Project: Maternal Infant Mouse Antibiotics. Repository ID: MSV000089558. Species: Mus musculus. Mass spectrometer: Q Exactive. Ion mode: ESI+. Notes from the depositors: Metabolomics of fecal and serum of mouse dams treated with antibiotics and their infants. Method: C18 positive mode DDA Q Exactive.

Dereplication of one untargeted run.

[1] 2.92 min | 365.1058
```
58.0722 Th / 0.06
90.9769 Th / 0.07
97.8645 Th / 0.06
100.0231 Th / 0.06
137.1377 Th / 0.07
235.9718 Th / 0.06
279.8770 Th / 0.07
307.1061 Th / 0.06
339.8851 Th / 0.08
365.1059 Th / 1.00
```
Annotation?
Unknown.

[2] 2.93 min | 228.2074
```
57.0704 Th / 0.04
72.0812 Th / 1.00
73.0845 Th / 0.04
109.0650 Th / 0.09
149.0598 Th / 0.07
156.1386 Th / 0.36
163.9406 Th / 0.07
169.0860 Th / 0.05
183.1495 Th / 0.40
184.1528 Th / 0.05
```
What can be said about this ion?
The ion is C12H26N3O+. (p = 0.92).
Assigned peaks: 183.1495 C10H19N2O+ (loss of C2H7N); 156.1386 C9H18NO+ (loss of C3H8N2); 109.0650 C7H9O+; 72.0812 C4H10N+; 57.0704 C4H9+

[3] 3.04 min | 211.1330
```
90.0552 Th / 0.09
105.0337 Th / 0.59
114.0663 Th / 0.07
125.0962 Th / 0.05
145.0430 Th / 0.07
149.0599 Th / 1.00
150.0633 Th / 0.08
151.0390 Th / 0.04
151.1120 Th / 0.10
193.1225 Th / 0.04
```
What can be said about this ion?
Likely formula C12H18O3 ([M+H]+, ion C12H19O3+). (p = 0.92).
Assigned peaks: 193.1225 C12H17O2+ (loss of H2O); 151.1120 C10H15O+ (loss of C2H4O2); 149.0599 C9H9O2+ (loss of C3H10O); 125.0962 C8H13O+ (loss of C4H6O2); 105.0337 C7H5O+

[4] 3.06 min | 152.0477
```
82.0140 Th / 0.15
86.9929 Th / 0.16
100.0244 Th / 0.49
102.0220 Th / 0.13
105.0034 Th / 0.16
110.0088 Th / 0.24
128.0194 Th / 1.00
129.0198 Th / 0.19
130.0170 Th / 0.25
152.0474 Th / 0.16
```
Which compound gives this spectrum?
Not annotated.

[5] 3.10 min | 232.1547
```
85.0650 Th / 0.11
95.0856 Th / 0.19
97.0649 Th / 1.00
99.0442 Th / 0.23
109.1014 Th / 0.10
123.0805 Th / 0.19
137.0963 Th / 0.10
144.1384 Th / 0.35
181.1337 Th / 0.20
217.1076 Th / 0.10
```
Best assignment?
The ion is C11H22NO4+. (p = 1.00).
Assigned peaks: 137.0963 C9H13O+ (loss of C2H9NO3); 123.0805 C8H11O+; 109.1014 C8H13+; 99.0442 C5H7O2+; 97.0649 C6H9O+; 95.0856 C7H11+; 85.0650 C5H9O+

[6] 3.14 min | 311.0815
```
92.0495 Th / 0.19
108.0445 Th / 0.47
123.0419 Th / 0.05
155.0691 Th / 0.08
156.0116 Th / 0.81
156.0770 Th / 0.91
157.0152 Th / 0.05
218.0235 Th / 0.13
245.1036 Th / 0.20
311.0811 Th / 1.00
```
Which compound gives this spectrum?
Putatively Sulfadimethoxine (C12H14N4O4S, [M+H]+): COc1cc(NS(=O)(=O)c2ccc(N)cc2)nc(OC)n1 The isomer Sulfadoxine (COc1ncnc(NS(=O)(=O)c2ccc(N)cc2)c1OC) fits about as well. Belongs to Benzenoids / Benzene and substituted derivatives.
Assigned peaks: 311.0811 C12H15N4O4S+ (precursor); 245.1036 C12H13N4O2+ (loss of H2O2S); 218.0235 C6H8N3O4S+ (loss of C6H7N); 156.0770 C6H10N3O2+; 156.0116 C6H6NO2S+; 108.0445 C6H6NO+; 92.0495 C6H6N+

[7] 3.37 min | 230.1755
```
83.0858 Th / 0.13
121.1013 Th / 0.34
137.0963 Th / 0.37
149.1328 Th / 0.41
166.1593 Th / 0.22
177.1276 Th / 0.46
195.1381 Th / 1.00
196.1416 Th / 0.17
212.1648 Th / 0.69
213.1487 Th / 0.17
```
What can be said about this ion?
The ion is C12H24NO3+. (p = 1.00).
Assigned peaks: 213.1487 C12H21O3+ (loss of NH3); 212.1648 C12H22NO2+ (loss of H2O); 195.1381 C12H19O2+ (loss of H2O + NH3); 177.1276 C12H17O+ (loss of 2 H2O + NH3); 166.1593 C11H20N+ (loss of CH2O2 + H2O); 149.1328 C11H17+ (loss of CH7NO3); 137.0963 C9H13O+ (loss of C3H11NO2); 121.1013 C9H13+; 83.0858 C6H11+

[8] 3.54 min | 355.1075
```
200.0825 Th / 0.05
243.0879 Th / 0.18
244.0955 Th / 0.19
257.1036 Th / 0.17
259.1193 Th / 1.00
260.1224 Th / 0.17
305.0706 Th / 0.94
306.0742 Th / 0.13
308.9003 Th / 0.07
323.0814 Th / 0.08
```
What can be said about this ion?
Likely formula C14H18N4O5S ([M+H]+, ion C14H19N4O5S+). (p = 0.96).
Assigned peaks: 323.0814 C13H15N4O4S+ (loss of CH4O); 305.0706 C13H13N4O3S+ (loss of CH6O2); 259.1193 C13H15N4O2+ (loss of CH4O3S); 257.1036 C13H13N4O2+ (loss of CH6O3S); 244.0955 C12H12N4O2+•; 243.0879 C12H11N4O2+; 200.0825 C11H10N3O+

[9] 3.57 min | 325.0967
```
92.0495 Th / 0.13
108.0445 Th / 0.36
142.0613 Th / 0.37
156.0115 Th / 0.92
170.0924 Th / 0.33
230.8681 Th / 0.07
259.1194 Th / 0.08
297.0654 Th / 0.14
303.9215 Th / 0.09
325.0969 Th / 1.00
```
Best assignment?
Likely formula C13H16N4O4S ([M+H]+, ion C13H17N4O4S+). Class: Benzene and substituted derivatives. (p = 0.97).
Assigned peaks: 325.0969 C13H17N4O4S+ (precursor); 297.0654 C11H13N4O4S+ (loss of C2H4); 259.1194 C13H15N4O2+ (loss of H2O2S); 170.0924 C7H12N3O2+; 156.0115 C6H6NO2S+; 142.0613 C5H8N3O2+; 108.0445 C6H6NO+; 92.0495 C6H6N+
Ranked candidates for C13H16N4O4S [M+H]+: CCOc1nc(NS(=O)(=O)c2ccc(N)cc2)cc(OC)n1 (in silico) (0.09); CCOc1cc(NS(=O)(=O)c2ccc(N)cc2)nc(OC)n1 (in silico) (0.05); CCOc1cc(OC)nc(NS(=O)(=O)c2ccc(N)cc2)n1 (in silico) (0.03); something else (0.83)

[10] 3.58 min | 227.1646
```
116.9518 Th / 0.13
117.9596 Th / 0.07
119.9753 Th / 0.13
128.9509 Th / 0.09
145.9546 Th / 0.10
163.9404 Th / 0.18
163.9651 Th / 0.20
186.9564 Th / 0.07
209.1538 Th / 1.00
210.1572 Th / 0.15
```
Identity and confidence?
Likely formula C13H22O3 ([M+H]+, ion C13H23O3+). (p = 0.91).
Assigned peaks: 209.1538 C13H21O2+ (loss of H2O)

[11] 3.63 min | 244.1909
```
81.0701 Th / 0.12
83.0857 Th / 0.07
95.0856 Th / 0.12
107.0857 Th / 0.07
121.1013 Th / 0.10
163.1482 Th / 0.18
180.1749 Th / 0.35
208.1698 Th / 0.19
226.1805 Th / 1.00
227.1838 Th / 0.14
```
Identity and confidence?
Likely formula C13H25NO3 ([M+H]+, ion C13H26NO3+). Class: Fatty Acyls. (p = 0.97).
Assigned peaks: 226.1805 C13H24NO2+ (loss of H2O); 208.1698 C13H22NO+ (loss of 2 H2O); 180.1749 C12H22N+ (loss of CH2O2 + H2O); 163.1482 C12H19+ (loss of CH7NO3); 121.1013 C9H13+; 107.0857 C8H11+; 95.0856 C7H11+; 83.0857 C6H11+; 81.0701 C6H9+
Ranked candidates for C13H25NO3 [M+H]+: 13-amino-13-oxotridecanoic acid, NC(=O)CCCCCCCCCCCC(=O)O (in silico) (0.21); something else (0.79)

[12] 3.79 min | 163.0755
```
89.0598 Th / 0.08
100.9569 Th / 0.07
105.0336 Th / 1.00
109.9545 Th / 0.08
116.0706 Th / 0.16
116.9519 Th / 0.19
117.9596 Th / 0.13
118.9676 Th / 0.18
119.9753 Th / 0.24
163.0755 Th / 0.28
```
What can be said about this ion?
The ion is C10H11O2+. Possibly formed in the source. (p = 0.97).
Assigned peaks: 163.0755 C10H11O2+ (precursor); 105.0336 C7H5O+ (loss of C3H6O)

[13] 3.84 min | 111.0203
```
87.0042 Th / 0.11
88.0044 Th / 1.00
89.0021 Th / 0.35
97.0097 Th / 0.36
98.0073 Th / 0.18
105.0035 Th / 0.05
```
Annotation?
No annotation.

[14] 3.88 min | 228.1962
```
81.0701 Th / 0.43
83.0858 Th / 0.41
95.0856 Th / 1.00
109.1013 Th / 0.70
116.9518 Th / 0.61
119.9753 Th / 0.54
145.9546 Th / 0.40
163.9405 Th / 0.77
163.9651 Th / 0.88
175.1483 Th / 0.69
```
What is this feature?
The ion is C13H26NO2+. Class: Carboxylic acids and derivatives. (p = 0.99).
Assigned peaks: 175.1483 C13H19+ (loss of 2 H2O + NH3); 109.1013 C8H13+; 95.0856 C7H11+; 83.0858 C6H11+; 81.0701 C6H9+

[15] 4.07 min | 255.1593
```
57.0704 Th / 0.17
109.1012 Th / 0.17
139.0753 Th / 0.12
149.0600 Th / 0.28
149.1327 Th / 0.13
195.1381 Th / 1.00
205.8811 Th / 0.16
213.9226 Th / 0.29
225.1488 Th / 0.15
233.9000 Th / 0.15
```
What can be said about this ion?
Likely formula C14H22O4 ([M+H]+, ion C14H23O4+). (p = 0.93).
Assigned peaks: 225.1488 C13H21O3+ (loss of CH2O); 195.1381 C12H19O2+ (loss of C2H4O2); 149.1327 C11H17+; 139.0753 C8H11O2+; 109.1012 C8H13+; 57.0704 C4H9+

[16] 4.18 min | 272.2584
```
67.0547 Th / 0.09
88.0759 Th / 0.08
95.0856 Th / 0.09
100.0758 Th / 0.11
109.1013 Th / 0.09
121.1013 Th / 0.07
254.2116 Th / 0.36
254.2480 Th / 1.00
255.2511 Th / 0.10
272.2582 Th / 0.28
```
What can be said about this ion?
The ion is C16H34NO2+. (p = 0.97).
Assigned peaks: 272.2582 C16H34NO2+ (precursor); 254.2480 C16H32NO+ (loss of H2O); 121.1013 C9H13+; 109.1013 C8H13+; 100.0758 C5H10NO+; 95.0856 C7H11+; 88.0759 C4H10NO+; 67.0547 C5H7+
Ranked candidates for C16H33NO2 [M+H]+: 9-hydroxyhexadecanamide, CCCCCCCC(O)CCCCCCCC(N)=O (0.17); 3-dehydrohexadecasphinganine, CCCCCCCCCCCCCC(=O)C(N)CO (0.10); something else (0.73)

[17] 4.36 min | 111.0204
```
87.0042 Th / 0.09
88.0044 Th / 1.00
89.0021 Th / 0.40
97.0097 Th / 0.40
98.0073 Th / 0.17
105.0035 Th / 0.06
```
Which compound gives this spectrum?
Unknown.

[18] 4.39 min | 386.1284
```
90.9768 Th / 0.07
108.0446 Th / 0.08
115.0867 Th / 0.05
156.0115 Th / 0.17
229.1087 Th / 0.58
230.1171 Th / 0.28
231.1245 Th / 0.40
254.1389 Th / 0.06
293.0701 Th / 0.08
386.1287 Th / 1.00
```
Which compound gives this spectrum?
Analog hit: Sulfapyrazole | Cc1cc(NS(=O)(=O)c2ccc(N)cc2)n(-c2ccccc2)n1 | [M+H]+ | delta +57.0215 | +C2H3NO. Ion C18H20N5O3S+, neutral C18H19N5O3S. The link is tentative.
Assigned peaks: 386.1287 C18H20N5O3S+ (precursor); 293.0701 C12H13N4O3S+ (loss of C6H7N); 231.1245 C12H15N4O+; 230.1171 C14H16NO2+; 229.1087 C12H13N4O+; 156.0115 C6H6NO2S+; 108.0446 C6H6NO+

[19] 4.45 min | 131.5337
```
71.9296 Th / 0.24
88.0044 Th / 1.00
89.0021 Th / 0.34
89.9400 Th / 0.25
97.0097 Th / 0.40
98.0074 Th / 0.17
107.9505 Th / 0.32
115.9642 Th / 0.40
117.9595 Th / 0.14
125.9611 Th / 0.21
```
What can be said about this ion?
No annotation.

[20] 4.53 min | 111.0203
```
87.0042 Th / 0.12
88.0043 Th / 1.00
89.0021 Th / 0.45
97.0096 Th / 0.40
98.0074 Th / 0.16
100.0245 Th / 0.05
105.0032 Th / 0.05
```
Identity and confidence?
Unknown.
